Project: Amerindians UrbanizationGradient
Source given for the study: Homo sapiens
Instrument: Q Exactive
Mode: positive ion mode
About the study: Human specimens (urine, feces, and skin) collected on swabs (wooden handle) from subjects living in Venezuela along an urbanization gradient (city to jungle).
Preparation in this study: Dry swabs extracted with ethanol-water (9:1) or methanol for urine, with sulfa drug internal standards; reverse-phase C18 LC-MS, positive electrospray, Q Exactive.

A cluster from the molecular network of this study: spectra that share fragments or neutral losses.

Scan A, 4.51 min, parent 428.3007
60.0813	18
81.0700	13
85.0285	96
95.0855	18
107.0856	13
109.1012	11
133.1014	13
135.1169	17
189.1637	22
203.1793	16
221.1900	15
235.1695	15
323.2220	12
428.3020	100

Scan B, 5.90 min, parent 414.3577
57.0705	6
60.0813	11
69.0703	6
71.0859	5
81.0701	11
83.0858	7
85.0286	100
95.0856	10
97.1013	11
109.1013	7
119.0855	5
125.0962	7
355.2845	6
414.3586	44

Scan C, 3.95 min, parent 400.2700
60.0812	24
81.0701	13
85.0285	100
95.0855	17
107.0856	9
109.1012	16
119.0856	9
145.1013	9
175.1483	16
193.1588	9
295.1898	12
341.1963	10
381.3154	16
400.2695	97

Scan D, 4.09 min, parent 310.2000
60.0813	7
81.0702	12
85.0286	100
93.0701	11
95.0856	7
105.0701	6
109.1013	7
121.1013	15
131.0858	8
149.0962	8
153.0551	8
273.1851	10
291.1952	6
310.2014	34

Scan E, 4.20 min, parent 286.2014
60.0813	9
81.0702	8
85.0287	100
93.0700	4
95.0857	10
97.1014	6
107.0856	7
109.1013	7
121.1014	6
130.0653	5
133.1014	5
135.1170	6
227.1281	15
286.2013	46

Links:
A = C +C2H4 (28.0307)
A = E +C8H14O2 (142.0993)
B = E +C9H20 (128.1563)
D = E +C2 (23.9987)

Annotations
C: Fragments are those of a acylcarnitine. Mass fits CAR 14:2;O2, C21H37NO6, as [M+H]+.
A: [M+H]+ of CAR 16:2;O2, C23H41NO6 (rule-based lipid annotation).
E: Lipid: CAR 8:1 (C15H27NO4, [M+H]+).
B: Lipid: CAR 17:0 (C24H47NO4, [M+H]+). Branching and the place of the chain on the backbone are not determined.
D: Fragments are those of a acylcarnitine. Mass fits CAR 10:3, C17H27NO4, as [M+H]+.
